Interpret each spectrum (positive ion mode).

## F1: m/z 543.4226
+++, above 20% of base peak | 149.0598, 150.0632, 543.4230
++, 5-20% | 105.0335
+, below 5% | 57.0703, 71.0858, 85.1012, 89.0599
Not annotated. tR 525 s.

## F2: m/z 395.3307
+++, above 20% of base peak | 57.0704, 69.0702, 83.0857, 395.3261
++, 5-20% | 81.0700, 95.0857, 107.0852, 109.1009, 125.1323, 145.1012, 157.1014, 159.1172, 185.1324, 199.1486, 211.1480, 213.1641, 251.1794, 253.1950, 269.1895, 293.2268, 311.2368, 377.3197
Ion C28H43O+, likely [M+H]+ of C28H42O; structure open. Class: Steroids and steroid derivatives. Confidence 0.76. tR 526 s.
Structure candidates, most likely first: CC(C)C(C)C=CC(C)C1CC=C2C3=C(CCC21C)C1(C)CCC(O)CC1=CC3 as [M+H]+ 0.18; Cerevisterol, CC(C)C(C)C=CC(C)C1CCC2C3=CC(O)C4(O)CC(O)CCC4(C)C3CCC21C as [M+H-2H2O]+ 0.14; something else 0.68
Fragment ions: 57.0704 = C4H9+; 69.0702 = C5H9+; 81.0700 = C6H9+; 83.0857 = C6H11+; 95.0857 = C7H11+; 107.0852 = C8H11+; 109.1009 = C8H13+; 125.1323 = C9H17+; 145.1012 = C11H13+; 157.1014 = C12H13+; 159.1172 = C12H15+; 185.1324 = C14H17+; 199.1486 = C15H19+; 211.1480 = C16H19+; 213.1641 = C16H21+; 251.1794 = C19H23+; 253.1950 = C19H25+; 269.1895 = C19H25O+; 293.2268 = C22H29+; 311.2368 = C22H31O+ (C6H12 lost); 377.3197 = C28H41+ (H2O lost); 395.3261 = C28H43O+ precursor

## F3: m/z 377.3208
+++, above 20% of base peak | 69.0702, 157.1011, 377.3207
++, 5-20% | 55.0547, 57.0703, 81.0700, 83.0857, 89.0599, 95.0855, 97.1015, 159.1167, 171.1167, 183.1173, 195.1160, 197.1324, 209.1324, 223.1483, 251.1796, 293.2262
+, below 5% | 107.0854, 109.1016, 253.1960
The ion is C28H41+. Confidence 0.99. tR 527 s.
Structure candidates for C28H44O2 [M+H-2H2O]+, most likely first: CC1=C(C=CC2=CCCC3(C)C2CCC3C(C)C=CC(C)C(C)C)CC(O)CC1O 0.06; CC(C)C(C)C=CC(C)C1CCC2C3=C(CCC21C)C1(C)CCC(O)CC1(O)C=C3 (in silico) 0.05; something else 0.89
Fragment ions: 55.0547 = C4H7+; 57.0703 = C4H9+; 69.0702 = C5H9+; 81.0700 = C6H9+; 83.0857 = C6H11+; 95.0855 = C7H11+; 97.1015 = C7H13+; 107.0854 = C8H11+; 109.1016 = C8H13+; 157.1011 = C12H13+; 159.1167 = C12H15+; 171.1167 = C13H15+; 183.1173 = C14H15+; 195.1160 = C15H15+; 197.1324 = C15H17+; 209.1324 = C16H17+; 223.1483 = C17H19+; 251.1796 = C19H23+; 293.2262 = C22H29+ (C6H12 lost); 377.3207 = C28H41+ precursor

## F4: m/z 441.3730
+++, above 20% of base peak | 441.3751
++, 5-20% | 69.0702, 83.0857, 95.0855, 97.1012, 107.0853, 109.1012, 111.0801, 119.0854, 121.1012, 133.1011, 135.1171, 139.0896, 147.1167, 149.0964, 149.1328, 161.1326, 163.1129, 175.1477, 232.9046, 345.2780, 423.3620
The ion is C30H49O2+. Confidence 0.99. tR 533 s.
Fragment ions: 69.0702 = C5H9+; 83.0857 = C6H11+; 95.0855 = C7H11+; 97.1012 = C7H13+; 107.0853 = C8H11+; 109.1012 = C8H13+; 111.0801 = C7H11O+; 119.0854 = C9H11+; 133.1011 = C10H13+; 135.1171 = C10H15+; 147.1167 = C11H15+; 149.0964 = C10H13O+; 149.1328 = C11H17+; 161.1326 = C12H17+; 175.1477 = C13H19+; 345.2780 = C23H37O2+ (C7H12 lost); 423.3620 = C30H47O+ (H2O lost); 441.3751 = C30H49O2+ precursor

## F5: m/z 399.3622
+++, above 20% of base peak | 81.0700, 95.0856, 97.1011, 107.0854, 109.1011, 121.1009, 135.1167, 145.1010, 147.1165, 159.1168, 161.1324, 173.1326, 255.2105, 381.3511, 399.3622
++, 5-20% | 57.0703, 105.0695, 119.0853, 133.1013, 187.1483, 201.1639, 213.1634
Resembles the [M+H-H2O]+ spectrum of 7alpha-Hydroxycholesterol (CC(C)CCCC(C)C1CCC2C3C(O)C=C4CC(O)CCC4(C)C3CCC12C, m/z 385.3465); the precursor differs by +CH2. Ion formula C28H47O+. Reads as one more CH2 (methylated form or homolog). tR 533 s.
Fragment ions: 57.0703 = C4H9+; 81.0700 = C6H9+; 95.0856 = C7H11+; 97.1011 = C7H13+; 105.0695 = C8H9+; 107.0854 = C8H11+; 109.1011 = C8H13+; 119.0853 = C9H11+; 133.1013 = C10H13+; 135.1167 = C10H15+; 145.1010 = C11H13+; 147.1165 = C11H15+; 159.1168 = C12H15+; 161.1324 = C12H17+; 173.1326 = C13H17+; 187.1483 = C14H19+; 201.1639 = C15H21+; 213.1634 = C16H21+; 255.2105 = C19H27+; 381.3511 = C28H45+ (H2O lost); 399.3622 = C28H47O+ precursor

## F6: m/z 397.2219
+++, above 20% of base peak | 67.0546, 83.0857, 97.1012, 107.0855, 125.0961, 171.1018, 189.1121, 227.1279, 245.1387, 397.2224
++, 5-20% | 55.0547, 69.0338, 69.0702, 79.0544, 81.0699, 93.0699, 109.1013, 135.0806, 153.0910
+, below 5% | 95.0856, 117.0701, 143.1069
The ion is C21H33O7+. Another ion of the same compound would help confirm this. Confidence 0.91. tR 534 s.
Fragment ions: 55.0547 = C4H7+; 67.0546 = C5H7+; 69.0338 = C4H5O+; 69.0702 = C5H9+; 79.0544 = C6H7+; 81.0699 = C6H9+; 83.0857 = C6H11+; 93.0699 = C7H9+; 95.0856 = C7H11+; 97.1012 = C7H13+; 107.0855 = C8H11+; 109.1013 = C8H13+; 125.0961 = C8H13O+; 135.0806 = C9H11O+; 143.1069 = C8H15O2+; 153.0910 = C9H13O2+; 171.1018 = C9H15O3+; 189.1121 = C9H17O4+; 227.1279 = C12H19O4+; 245.1387 = C12H21O5+; 397.2224 = C21H33O7+ precursor

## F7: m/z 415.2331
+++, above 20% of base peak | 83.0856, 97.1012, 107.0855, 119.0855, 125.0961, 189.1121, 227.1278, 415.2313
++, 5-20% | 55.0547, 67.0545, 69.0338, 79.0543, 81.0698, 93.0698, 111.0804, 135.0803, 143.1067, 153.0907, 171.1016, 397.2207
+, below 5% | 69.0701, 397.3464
The ion is C21H35O8+. Confidence 0.94. tR 535 s.
Fragment ions: 55.0547 = C4H7+; 67.0545 = C5H7+; 69.0338 = C4H5O+; 69.0701 = C5H9+; 79.0543 = C6H7+; 81.0698 = C6H9+; 83.0856 = C6H11+; 93.0698 = C7H9+; 97.1012 = C7H13+; 107.0855 = C8H11+; 111.0804 = C7H11O+; 119.0855 = C9H11+; 125.0961 = C8H13O+; 135.0803 = C9H11O+; 143.1067 = C8H15O2+; 153.0907 = C9H13O2+; 171.1016 = C9H15O3+; 189.1121 = C9H17O4+; 227.1278 = C12H19O4+; 397.2207 = C21H33O7+ (H2O lost); 415.2313 = C21H35O8+ precursor

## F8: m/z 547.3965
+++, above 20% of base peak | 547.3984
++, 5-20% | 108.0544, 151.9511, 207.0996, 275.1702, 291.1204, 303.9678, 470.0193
No annotation. tR 543 s.

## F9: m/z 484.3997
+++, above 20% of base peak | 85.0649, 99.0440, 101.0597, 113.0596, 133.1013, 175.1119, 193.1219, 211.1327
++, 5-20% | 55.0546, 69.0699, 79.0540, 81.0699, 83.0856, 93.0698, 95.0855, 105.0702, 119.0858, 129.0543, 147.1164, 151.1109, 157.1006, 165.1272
The ion is C28H54NO5+. Confidence 0.96. tR 544 s.
Fragment ions: 55.0546 = C4H7+; 69.0699 = C5H9+; 79.0540 = C6H7+; 81.0699 = C6H9+; 83.0856 = C6H11+; 85.0649 = C5H9O+; 93.0698 = C7H9+; 95.0855 = C7H11+; 99.0440 = C5H7O2+; 101.0597 = C5H9O2+; 105.0702 = C8H9+; 113.0596 = C6H9O2+; 119.0858 = C9H11+; 129.0543 = C6H9O3+; 133.1013 = C10H13+; 147.1164 = C11H15+; 151.1109 = C10H15O+; 157.1006 = C12H13+; 165.1272 = C11H17O+; 175.1119 = C12H15O+; 193.1219 = C12H17O2+; 211.1327 = C12H19O3+

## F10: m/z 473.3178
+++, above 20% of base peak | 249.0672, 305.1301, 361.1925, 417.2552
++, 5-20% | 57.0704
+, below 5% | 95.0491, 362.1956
Ion C29H46O3P+, likely [M+H]+ of C29H45O3P; structure open. Confidence 0.93. tR 545 s.
Structure candidates for C29H45O3P [M+H]+, most likely first: CC(C)(C)c1ccc(OP(C)(=O)Oc2ccc(C(C)(C)C)cc2C(C)(C)C)c(C(C)(C)C)c1 0.25; bis(2,4-ditert-butylphenyl) methyl phosphite, COP(Oc1ccc(C(C)(C)C)cc1C(C)(C)C)Oc1ccc(C(C)(C)C)cc1C(C)(C)C 0.14; Cc1cc(C(C)(C)C)c(OP(O)Oc2ccc(C(C)(C)C)cc2C(C)(C)C)c(C(C)(C)C)c1 0.11; something else 0.50
Fragment ions: 57.0704 = C4H9+; 249.0672 = C13H14O3P+; 305.1301 = C17H22O3P+; 361.1925 = C21H30O3P+; 417.2552 = C25H38O3P+ (C4H8 lost)

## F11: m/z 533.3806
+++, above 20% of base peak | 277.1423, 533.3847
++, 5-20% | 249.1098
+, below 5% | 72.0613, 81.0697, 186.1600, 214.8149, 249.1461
Unknown. tR 545 s.

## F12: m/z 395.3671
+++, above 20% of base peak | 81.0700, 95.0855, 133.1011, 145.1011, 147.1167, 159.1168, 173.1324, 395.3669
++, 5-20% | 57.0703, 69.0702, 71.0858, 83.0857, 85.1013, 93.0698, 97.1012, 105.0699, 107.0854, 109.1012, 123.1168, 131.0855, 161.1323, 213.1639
The ion is C29H47+. Confidence 0.99. tR 548 s.
Fragment ions: 57.0703 = C4H9+; 69.0702 = C5H9+; 71.0858 = C5H11+; 81.0700 = C6H9+; 83.0857 = C6H11+; 85.1013 = C6H13+; 93.0698 = C7H9+; 95.0855 = C7H11+; 97.1012 = C7H13+; 105.0699 = C8H9+; 107.0854 = C8H11+; 109.1012 = C8H13+; 123.1168 = C9H15+; 131.0855 = C10H11+; 133.1011 = C10H13+; 145.1011 = C11H13+; 147.1167 = C11H15+; 159.1168 = C12H15+; 161.1323 = C12H17+; 173.1324 = C13H17+; 213.1639 = C16H21+; 395.3669 = C29H47+ precursor

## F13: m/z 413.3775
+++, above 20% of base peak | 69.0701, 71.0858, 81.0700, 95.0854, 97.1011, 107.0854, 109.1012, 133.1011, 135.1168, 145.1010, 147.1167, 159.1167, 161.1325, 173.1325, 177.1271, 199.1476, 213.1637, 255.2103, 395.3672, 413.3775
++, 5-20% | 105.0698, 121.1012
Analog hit: 7alpha-Hydroxycholesterol | CC(C)CCCC(C)C1CCC2C3C(O)C=C4CC(O)CCC4(C)C3CCC12C | [M+H-H2O]+ | delta +28.0313 | +C2H4. Ion formula C29H49O+. tR 549 s.
Fragment ions: 69.0701 = C5H9+; 71.0858 = C5H11+; 81.0700 = C6H9+; 95.0854 = C7H11+; 97.1011 = C7H13+; 105.0698 = C8H9+; 107.0854 = C8H11+; 109.1012 = C8H13+; 133.1011 = C10H13+; 135.1168 = C10H15+; 145.1010 = C11H13+; 147.1167 = C11H15+; 159.1167 = C12H15+; 161.1325 = C12H17+; 173.1325 = C13H17+; 177.1271 = C12H17O+; 199.1476 = C15H19+; 213.1637 = C16H21+; 255.2103 = C19H27+; 395.3672 = C29H47+ (H2O lost); 413.3775 = C29H49O+ precursor

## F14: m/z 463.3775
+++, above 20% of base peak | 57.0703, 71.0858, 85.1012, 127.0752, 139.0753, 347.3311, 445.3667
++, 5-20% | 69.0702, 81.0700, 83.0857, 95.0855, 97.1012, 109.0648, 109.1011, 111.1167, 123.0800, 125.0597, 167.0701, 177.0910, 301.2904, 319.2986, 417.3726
The ion is C29H51O4+. Confidence 0.98. tR 553 s.
Fragment ions: 57.0703 = C4H9+; 69.0702 = C5H9+; 71.0858 = C5H11+; 81.0700 = C6H9+; 83.0857 = C6H11+; 85.1012 = C6H13+; 95.0855 = C7H11+; 97.1012 = C7H13+; 109.0648 = C7H9O+; 109.1011 = C8H13+; 111.1167 = C8H15+; 123.0800 = C8H11O+; 125.0597 = C7H9O2+; 127.0752 = C7H11O2+; 139.0753 = C8H11O2+; 167.0701 = C9H11O3+; 177.0910 = C11H13O2+; 319.2986 = C22H39O+; 347.3311 = C24H43O+; 417.3726 = C28H49O2+ (CH2O2 lost); 445.3667 = C29H49O3+ (H2O lost)

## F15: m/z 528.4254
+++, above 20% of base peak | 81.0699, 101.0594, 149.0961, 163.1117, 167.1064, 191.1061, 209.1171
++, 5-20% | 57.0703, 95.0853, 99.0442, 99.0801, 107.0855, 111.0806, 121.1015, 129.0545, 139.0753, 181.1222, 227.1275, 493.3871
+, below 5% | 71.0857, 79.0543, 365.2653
The ion is C30H58NO6+. Confidence 0.98. tR 554 s.
Fragment ions: 57.0703 = C4H9+; 71.0857 = C5H11+; 79.0543 = C6H7+; 81.0699 = C6H9+; 95.0853 = C7H11+; 99.0442 = C5H7O2+; 99.0801 = C6H11O+; 101.0594 = C5H9O2+; 107.0855 = C8H11+; 111.0806 = C7H11O+; 129.0545 = C6H9O3+; 139.0753 = C8H11O2+; 149.0961 = C10H13O+; 163.1117 = C11H15O+; 167.1064 = C10H15O2+; 181.1222 = C11H17O2+; 191.1061 = C12H15O2+; 209.1171 = C12H17O3+; 227.1275 = C12H19O4+; 493.3871 = C30H53O5+ (H2O + NH3 lost)

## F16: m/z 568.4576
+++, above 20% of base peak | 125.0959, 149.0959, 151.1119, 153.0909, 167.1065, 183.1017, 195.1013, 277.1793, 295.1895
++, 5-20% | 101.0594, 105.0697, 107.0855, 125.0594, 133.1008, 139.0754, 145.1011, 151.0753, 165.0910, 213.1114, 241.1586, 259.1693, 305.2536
Ion C33H62NO6+, likely [M+NH4]+ of C33H58O6; structure open. Confidence 0.96. tR 563 s.
Fragment ions: 101.0594 = C5H9O2+; 105.0697 = C8H9+; 107.0855 = C8H11+; 125.0594 = C7H9O2+; 125.0959 = C8H13O+; 133.1008 = C10H13+; 139.0754 = C8H11O2+; 145.1011 = C11H13+; 149.0959 = C10H13O+; 151.0753 = C9H11O2+; 151.1119 = C10H15O+; 153.0909 = C9H13O2+; 165.0910 = C10H13O2+; 167.1065 = C10H15O2+; 183.1017 = C10H15O3+; 195.1013 = C11H15O3+; 213.1114 = C11H17O4+; 241.1586 = C17H21O+; 259.1693 = C17H23O2+; 277.1793 = C17H25O3+; 295.1895 = C17H27O4+

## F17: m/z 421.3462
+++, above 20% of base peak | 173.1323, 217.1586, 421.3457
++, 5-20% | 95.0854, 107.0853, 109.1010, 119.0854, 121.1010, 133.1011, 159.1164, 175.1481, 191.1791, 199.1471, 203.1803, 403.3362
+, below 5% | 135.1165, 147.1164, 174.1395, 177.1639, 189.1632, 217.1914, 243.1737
The ion is C30H45O+. Confidence 0.99. tR 563 s.
Fragment ions: 95.0854 = C7H11+; 107.0853 = C8H11+; 109.1010 = C8H13+; 119.0854 = C9H11+; 133.1011 = C10H13+; 135.1165 = C10H15+; 147.1164 = C11H15+; 159.1164 = C12H15+; 173.1323 = C13H17+; 175.1481 = C13H19+; 177.1639 = C13H21+; 189.1632 = C14H21+; 191.1791 = C14H23+; 199.1471 = C15H19+; 203.1803 = C15H23+; 217.1586 = C15H21O+; 243.1737 = C17H23O+; 403.3362 = C30H43+ (H2O lost); 421.3457 = C30H45O+ precursor

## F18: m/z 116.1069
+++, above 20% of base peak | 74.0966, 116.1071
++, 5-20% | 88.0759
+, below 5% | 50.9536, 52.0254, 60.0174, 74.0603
The ion is C6H14NO+. Confidence 1.00. tR 654 s.
Fragment ions: 74.0603 = C3H8NO+ (C3H6 lost); 74.0966 = C4H12N+ (C2H2O lost); 88.0759 = C4H10NO+ (C2H4 lost); 116.1071 = C6H14NO+ precursor

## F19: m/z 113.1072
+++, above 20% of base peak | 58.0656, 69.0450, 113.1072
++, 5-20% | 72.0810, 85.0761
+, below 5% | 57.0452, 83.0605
Ion C6H13N2+, likely [M+H]+ of C6H12N2; structure open. Class: Organonitrogen compounds. Confidence 0.81. tR 705 s.
Structure candidates for C6H13N2 [M]+, most likely first: cyanomethyl-ethyl-dimethylazanium, CC[N+](C)(C)CC#N 0.15; something else 0.85
Fragment ions: 58.0656 = C3H8N+ (C3H5N lost); 69.0450 = C3H5N2+ (C3H8 lost); 72.0810 = C4H10N+ (C2H3N lost); 83.0605 = C4H7N2+ (C2H6 lost); 85.0761 = C4H9N2+ (C2H4 lost); 113.1072 = C6H13N2+ precursor

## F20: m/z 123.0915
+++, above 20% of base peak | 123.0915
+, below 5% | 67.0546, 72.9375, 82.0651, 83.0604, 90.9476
The ion is C7H11N2+. Confidence 0.99. tR 706 s.
Fragment ions: 67.0546 = C5H7+ (C2H4N2 lost); 82.0651 = C5H8N+ (C2H3N lost); 83.0604 = C4H7N2+ (C3H4 lost); 123.0915 = C7H11N2+ precursor

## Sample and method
Source given for the study: environmental samples
Acquired on: Q Exactive
Method: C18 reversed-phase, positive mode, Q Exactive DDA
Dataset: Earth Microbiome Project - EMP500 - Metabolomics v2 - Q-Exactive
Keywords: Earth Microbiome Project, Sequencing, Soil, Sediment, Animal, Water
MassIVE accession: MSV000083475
